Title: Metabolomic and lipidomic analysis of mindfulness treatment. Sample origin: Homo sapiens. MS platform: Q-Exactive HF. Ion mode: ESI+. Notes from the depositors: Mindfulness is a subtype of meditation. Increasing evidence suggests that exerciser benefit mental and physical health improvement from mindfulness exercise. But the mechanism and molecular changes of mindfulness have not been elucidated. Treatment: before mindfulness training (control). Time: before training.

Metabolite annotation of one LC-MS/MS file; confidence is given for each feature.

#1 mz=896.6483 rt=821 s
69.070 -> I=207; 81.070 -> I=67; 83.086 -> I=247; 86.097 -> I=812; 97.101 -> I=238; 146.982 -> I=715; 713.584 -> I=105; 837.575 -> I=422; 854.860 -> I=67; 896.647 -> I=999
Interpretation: Lipid PC O-44:7 (C52H92NO7P, [M+Na]+); chains and positions are not fixed. This ion alone may not settle the call.
Fragment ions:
  69.070 C5H9+
  81.070 C6H9+
  83.086 C6H11+
  86.097 C5H12N+
  97.101 C7H13+
  146.982 C2H5NaO4P+
  837.575 C49H83NaO7P+ loss of C3H9N
  896.647 precursor

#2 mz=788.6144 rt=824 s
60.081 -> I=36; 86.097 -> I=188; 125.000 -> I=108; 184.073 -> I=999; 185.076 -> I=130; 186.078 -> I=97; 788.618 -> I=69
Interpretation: Lipid: PC 36:1 (C44H86NO8P, [M+H]+). Only the total of carbons and double bonds is known.
Fragment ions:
  86.097 C5H12N+
  125.000 C2H6O4P+
  184.073 C5H15NO4P+
  788.618 precursor

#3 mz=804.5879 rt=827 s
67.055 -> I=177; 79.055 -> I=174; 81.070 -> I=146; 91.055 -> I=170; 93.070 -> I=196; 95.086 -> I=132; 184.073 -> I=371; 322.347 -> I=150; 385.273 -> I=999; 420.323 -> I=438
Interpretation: Composition C47H83NO7P+; not identified further. Likely class: Glycerophospholipids.
Fragment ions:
  67.055 C5H7+
  79.055 C6H7+
  81.070 C6H9+
  91.055 C7H7+
  93.070 C7H9+
  95.086 C7H11+
  184.073 C5H15NO4P+
  322.347 C22H44N+
  420.323 C22H47NO4P+

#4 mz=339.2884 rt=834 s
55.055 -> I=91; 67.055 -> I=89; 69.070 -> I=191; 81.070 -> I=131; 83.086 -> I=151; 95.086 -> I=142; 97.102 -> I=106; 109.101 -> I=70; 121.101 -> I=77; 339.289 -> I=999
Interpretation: Composition C21H39O3+; not identified further. Likely class: Glycerolipids. Possibly formed in the source.
Fragment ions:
  55.055 C4H7+
  67.055 C5H7+
  69.070 C5H9+
  81.070 C6H9+
  83.086 C6H11+
  95.086 C7H11+
  97.102 C7H13+
  109.101 C8H13+
  121.101 C9H13+
  339.289 precursor

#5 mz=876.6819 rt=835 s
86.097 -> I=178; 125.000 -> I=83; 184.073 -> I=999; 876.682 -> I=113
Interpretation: Level 3: PC O-44:6 | C52H94NO7P | [M+H]+.
Fragment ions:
  86.097 C5H12N+
  125.000 C2H6O4P+
  184.073 C5H15NO4P+
  876.682 precursor

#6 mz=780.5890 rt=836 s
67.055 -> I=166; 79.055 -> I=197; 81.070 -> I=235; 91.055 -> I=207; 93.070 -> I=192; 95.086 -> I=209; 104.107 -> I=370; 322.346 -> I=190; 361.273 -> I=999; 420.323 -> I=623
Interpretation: C45H83NO7P+; most likely C45H82NO7P as [M+H]+. No structure assigned. Likely class: Glycerophospholipids.
Fragment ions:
  67.055 C5H7+
  79.055 C6H7+
  81.070 C6H9+
  91.055 C7H7+
  93.070 C7H9+
  95.086 C7H11+
  104.107 C5H14NO+
  322.346 C22H44N+
  361.273 C23H37O3+
  420.323 C22H47NO4P+

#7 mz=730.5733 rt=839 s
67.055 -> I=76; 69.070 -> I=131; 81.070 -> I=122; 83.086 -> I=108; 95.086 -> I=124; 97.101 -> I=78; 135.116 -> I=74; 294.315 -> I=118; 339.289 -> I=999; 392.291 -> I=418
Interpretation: Lipid PE O-36:2 (C41H80NO7P, [M+H]+); chains and positions are not fixed.
Fragment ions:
  67.055 C5H7+
  69.070 C5H9+
  81.070 C6H9+
  83.086 C6H11+
  95.086 C7H11+
  97.101 C7H13+
  135.116 C10H15+
  294.315 C20H40N+
  339.289 C21H39O3+
  392.291 C20H43NO4P+

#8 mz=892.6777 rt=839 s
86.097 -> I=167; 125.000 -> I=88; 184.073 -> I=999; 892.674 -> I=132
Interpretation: Lipid PC 44:5 (C52H94NO8P, [M+H]+); chains and positions are not fixed.
Fragment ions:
  86.097 C5H12N+
  125.000 C2H6O4P+
  184.073 C5H15NO4P+
  892.674 precursor

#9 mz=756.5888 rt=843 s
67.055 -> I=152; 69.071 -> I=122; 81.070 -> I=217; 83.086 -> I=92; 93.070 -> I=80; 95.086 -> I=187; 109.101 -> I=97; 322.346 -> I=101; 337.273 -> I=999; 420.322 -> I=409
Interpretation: Lipid PE O-38:3 (C43H82NO7P, [M+H]+); chains and positions are not fixed.
Fragment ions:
  67.055 C5H7+
  69.071 C5H9+
  81.070 C6H9+
  83.086 C6H11+
  93.070 C7H9+
  95.086 C7H11+
  109.101 C8H13+
  337.273 C21H37O3+
  420.322 C22H47NO4P+

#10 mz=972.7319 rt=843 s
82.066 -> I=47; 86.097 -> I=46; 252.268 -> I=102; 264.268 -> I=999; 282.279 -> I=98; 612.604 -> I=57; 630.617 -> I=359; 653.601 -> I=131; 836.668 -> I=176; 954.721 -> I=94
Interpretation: C54H102NO13+; most likely C54H101NO13 as [M+H]+. No structure assigned. Likely class: Sphingolipids.
Fragment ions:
  82.066 C5H8N+
  86.097 C5H12N+
  264.268 C18H34N+
  282.279 C18H36NO+
  630.617 C42H80NO2+
  954.721 C54H100NO12+ loss of H2O

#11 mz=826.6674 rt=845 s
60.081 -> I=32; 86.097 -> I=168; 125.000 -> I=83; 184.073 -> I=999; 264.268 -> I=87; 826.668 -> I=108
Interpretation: [M+H]+ of PC O-40:3, C48H92NO7P (rule-based lipid annotation). Only the total of carbons and double bonds is known.
Fragment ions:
  86.097 C5H12N+
  125.000 C2H6O4P+
  184.073 C5H15NO4P+
  264.268 C18H34N+
  826.668 precursor

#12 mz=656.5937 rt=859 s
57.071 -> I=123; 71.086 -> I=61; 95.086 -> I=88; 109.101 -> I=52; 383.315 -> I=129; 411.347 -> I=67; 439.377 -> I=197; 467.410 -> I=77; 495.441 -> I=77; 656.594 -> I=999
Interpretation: Lipid Cer 41:2;O2 (C41H79NO3, [M+Na]+); chains and positions are not fixed. This ion alone may not settle the call.
Fragment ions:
  57.071 C4H9+
  71.086 C5H11+
  95.086 C7H11+
  109.101 C8H13+
  656.594 precursor
